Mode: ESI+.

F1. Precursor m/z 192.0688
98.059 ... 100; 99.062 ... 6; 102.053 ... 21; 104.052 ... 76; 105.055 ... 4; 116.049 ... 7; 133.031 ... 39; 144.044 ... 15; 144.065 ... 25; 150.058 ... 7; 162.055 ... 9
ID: Formula C7H13NO3S, ion [M+H]+. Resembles N-acetyl-dl-methionine (CSCCC(NC(C)=O)C(=O)O) but not peak for peak; possibly an isomer. Could also be CCCC(=O)NC(CS)C(=O)O. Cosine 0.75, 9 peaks. It comes off at 1.9 min.
Peak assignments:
- 150.058 C5H12NO2S+ (loss of C2H2O)
- 144.065 C6H10NO3+ (loss of CH4S)
- 133.031 C5H9O2S+ (loss of C2H5NO)
- 104.052 C4H10NS+ (loss of C3H4O3)
- 102.053 C4H8NO2+ (loss of C3H6OS)
- 98.059 C5H8NO+ (loss of C2H6O2S)

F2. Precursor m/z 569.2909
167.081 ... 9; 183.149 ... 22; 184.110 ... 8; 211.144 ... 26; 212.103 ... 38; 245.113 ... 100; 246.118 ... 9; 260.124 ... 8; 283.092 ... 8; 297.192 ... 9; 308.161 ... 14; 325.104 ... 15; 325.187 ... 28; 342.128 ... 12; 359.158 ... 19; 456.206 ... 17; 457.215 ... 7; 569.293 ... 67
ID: C25H41N6O9+; most likely C25H40N6O9 as [M+H]+. No structure assigned. Class: Peptidomimetics. (p = 0.95). It comes off at 3.7 min.
Peak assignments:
- 569.293 precursor
- 342.128 C14H20N3O7+
- 325.104 C14H17N2O7+
- 184.110 C13H14N+
- 183.149 C10H19N2O+
- 167.081 C8H11N2O2+

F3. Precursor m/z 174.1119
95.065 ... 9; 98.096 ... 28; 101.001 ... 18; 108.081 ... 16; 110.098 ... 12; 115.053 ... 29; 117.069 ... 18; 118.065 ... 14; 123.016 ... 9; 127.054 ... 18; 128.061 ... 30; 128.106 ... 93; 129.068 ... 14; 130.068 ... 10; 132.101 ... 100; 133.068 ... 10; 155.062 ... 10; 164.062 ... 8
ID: C8H16NO3+; most likely C8H15NO3 as [M+H]+. No structure assigned. (p = 0.96). It comes off at 4.0 min.
Peak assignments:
- 132.101 C6H14NO2+ (loss of C2H2O)
- 128.106 C7H14NO+ (loss of CH2O2)
- 108.081 C7H10N+ (loss of CH6O3)
- 98.096 C6H12N+ (loss of C2H4O3)
Ranked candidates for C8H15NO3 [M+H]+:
- N-acetyl-l-leucine, CC(=O)NC(CC(C)C)C(=O)O (0.24)
- N-Acetyl-allo-isoleucine, CCC(C)C(NC(C)=O)C(=O)O (0.09)
- N-acetyl-d-norleucine, CCCCC(NC(C)=O)C(=O)O (0.03)
- not listed (0.64)

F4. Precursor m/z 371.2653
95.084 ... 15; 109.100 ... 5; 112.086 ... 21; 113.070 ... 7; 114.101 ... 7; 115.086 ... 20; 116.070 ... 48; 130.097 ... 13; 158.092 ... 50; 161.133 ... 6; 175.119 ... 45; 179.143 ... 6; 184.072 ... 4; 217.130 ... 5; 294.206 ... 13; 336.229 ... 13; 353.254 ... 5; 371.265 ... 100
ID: C18H35N4O4+; most likely C18H34N4O4 as [M+H]+. No structure assigned. (p = 0.93). It comes off at 6.8 min.
Peak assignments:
- 371.265 precursor
- 353.254 C18H33N4O3+ (loss of H2O)
- 336.229 C18H30N3O3+ (loss of H2O + NH3)
- 294.206 C17H28NO3+ (loss of CH7N3O)
- 179.143 C12H19O+ (loss of C6H16N4O3)
- 175.119 C6H15N4O2+ (loss of C12H20O2)
- 161.133 C12H17+
- 158.092 C6H12N3O2+
- 130.097 C5H12N3O+
- 116.070 C5H10NO2+
- 115.086 C5H11N2O+
- 114.101 C5H12N3+
- 113.070 C5H9N2O+
- 112.086 C5H10N3+
- 109.100 C8H13+
- 95.084 C7H11+

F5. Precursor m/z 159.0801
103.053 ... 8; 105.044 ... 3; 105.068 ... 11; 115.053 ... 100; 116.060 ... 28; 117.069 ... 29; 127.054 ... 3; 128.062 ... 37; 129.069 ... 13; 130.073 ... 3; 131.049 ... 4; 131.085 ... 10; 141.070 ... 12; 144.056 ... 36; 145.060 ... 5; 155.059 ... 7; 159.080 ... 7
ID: The ion is C11H11O+. (p = 1.00). It comes off at 7.8 min.
Peak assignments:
- 159.080 precursor
- 141.070 C11H9+ (loss of H2O)
- 131.085 C10H11+ (loss of CO)
- 129.069 C10H9+ (loss of CH2O)
- 117.069 C9H9+ (loss of C2H2O)
- 115.053 C9H7+ (loss of C2H4O)
- 105.068 C8H9+ (loss of C3H2O)
- 103.053 C8H7+ (loss of C3H4O)

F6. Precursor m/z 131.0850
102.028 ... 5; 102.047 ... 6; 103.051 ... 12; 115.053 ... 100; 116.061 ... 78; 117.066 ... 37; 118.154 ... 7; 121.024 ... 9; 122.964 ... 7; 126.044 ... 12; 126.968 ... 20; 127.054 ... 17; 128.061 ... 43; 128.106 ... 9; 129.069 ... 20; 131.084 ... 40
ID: The ion is C10H11+. May be an in-source fragment. (p = 0.94). It comes off at 7.9 min.
Peak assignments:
- 131.084 precursor
- 115.053 C9H7+ (loss of CH4)

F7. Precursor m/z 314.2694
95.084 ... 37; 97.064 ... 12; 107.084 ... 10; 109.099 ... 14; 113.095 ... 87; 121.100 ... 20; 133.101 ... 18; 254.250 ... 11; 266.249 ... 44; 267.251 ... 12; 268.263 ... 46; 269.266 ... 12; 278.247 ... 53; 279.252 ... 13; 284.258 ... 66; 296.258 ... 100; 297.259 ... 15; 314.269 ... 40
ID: The ion is C18H36NO3+. (p = 0.93). It comes off at 8.1 min.
Peak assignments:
- 314.269 precursor
- 296.258 C18H34NO2+ (loss of H2O)
- 284.258 C17H34NO2+ (loss of CH2O)
- 278.247 C18H32NO+ (loss of 2 H2O)
- 268.263 C17H34NO+ (loss of CH2O2)
- 266.249 C17H32NO+ (loss of CH4O2)
- 133.101 C10H13+ (loss of C8H23NO3)
- 121.100 C9H13+ (loss of C9H23NO3)
- 113.095 C7H13O+
- 109.099 C8H13+
- 107.084 C8H11+
- 97.064 C6H9O+
- 95.084 C7H11+

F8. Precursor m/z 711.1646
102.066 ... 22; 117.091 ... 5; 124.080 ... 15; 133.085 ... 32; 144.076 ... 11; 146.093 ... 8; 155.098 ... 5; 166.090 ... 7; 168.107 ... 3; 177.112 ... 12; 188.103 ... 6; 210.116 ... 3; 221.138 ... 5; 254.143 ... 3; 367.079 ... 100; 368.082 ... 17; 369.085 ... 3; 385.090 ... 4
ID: The ion is C36H32NaO14+. (p = 0.98). It comes off at 8.1 min.
Peak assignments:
- 177.112 C8H17O4+
- 133.085 C6H13O3+
- 117.091 C6H13O2+

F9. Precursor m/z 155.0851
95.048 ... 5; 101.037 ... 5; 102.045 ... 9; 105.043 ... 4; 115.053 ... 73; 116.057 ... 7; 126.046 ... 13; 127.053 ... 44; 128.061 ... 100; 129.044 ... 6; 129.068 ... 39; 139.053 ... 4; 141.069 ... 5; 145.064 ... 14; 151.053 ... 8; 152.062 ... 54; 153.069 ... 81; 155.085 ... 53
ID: The ion is C12H11+. (p = 1.00). It comes off at 8.4 min.
Peak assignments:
- 155.085 precursor
- 141.069 C11H9+ (loss of CH2)
- 139.053 C11H7+ (loss of CH4)
- 129.068 C10H9+ (loss of C2H2)
- 127.053 C10H7+ (loss of C2H4)
- 115.053 C9H7+ (loss of C3H4)
- 101.037 C8H5+ (loss of C4H6)

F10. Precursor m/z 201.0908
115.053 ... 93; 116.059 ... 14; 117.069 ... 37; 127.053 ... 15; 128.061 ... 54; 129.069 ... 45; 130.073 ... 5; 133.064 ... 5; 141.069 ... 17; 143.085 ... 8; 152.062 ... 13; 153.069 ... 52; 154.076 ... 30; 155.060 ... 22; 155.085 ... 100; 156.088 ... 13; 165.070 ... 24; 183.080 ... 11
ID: The ion is C13H13O2+. (p = 0.93). It comes off at 8.4 min.
Peak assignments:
- 183.080 C13H11O+ (loss of H2O)
- 165.070 C13H9+ (loss of 2 H2O)
- 155.085 C12H11+ (loss of CH2O2)
- 153.069 C12H9+ (loss of CH4O2)
- 143.085 C11H11+ (loss of C2H2O2)
- 141.069 C11H9+ (loss of C2H4O2)
- 133.064 C9H9O+ (loss of C4H4O)
- 129.069 C10H9+ (loss of C3H4O2)
- 127.053 C10H7+ (loss of C3H6O2)
- 117.069 C9H9+ (loss of C4H4O2)
- 115.053 C9H7+ (loss of C4H6O2)

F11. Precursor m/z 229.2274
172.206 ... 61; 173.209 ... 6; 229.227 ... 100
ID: C13H29N2O+; most likely C13H28N2O as [M+H]+. No structure assigned. (p = 0.96). It comes off at 9.8 min.
Peak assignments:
- 229.227 precursor
- 172.206 C11H26N+ (loss of C2H3NO)
Ranked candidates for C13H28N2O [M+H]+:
- 2-amino-N-undecylacetamide, CCCCCCCCCCCNC(=O)CN (0.49)
- not listed (0.51)

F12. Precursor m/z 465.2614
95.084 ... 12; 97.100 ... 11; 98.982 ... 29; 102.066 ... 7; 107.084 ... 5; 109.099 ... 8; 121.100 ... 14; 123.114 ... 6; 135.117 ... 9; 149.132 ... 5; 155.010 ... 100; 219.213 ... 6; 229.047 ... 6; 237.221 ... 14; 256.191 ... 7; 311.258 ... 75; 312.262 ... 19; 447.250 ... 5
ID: The ion is C22H42O8P+. Class: Glycerophospholipids. (p = 0.91). It comes off at 10.5 min.
Peak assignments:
- 447.250 C22H40O7P+ (loss of H2O)
- 311.258 C19H35O3+ (loss of C3H7O5P)
- 237.221 C16H29O+
- 155.010 C3H8O5P+
- 149.132 C11H17+
- 135.117 C10H15+
- 123.114 C9H15+
- 121.100 C9H13+
- 109.099 C8H13+
- 107.084 C8H11+
- 98.982 H4O4P+
- 97.100 C7H13+
- 95.084 C7H11+

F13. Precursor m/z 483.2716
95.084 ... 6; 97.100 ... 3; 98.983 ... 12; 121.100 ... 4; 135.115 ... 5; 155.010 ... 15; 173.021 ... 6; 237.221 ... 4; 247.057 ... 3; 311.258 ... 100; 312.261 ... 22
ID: C22H44O9P+; most likely C22H43O9P as [M+H]+. No structure assigned. (p = 0.96). It comes off at 10.6 min.
Peak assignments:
- 311.258 C19H35O3+ (loss of C3H9O6P)
- 237.221 C16H29O+
- 155.010 C3H8O5P+
- 135.115 C10H15+
- 98.983 H4O4P+
- 95.084 C7H11+

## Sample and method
Organism or sample type: Photorhabdus or Xenorhabdus
MS platform: impact
Preparation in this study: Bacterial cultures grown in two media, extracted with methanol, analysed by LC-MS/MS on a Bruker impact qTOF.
Extract: methanol
Material: bacterial culture extract
Method: Bruker impact qTOF LC-MS/MS
Study: PhotoXeno Thai screen
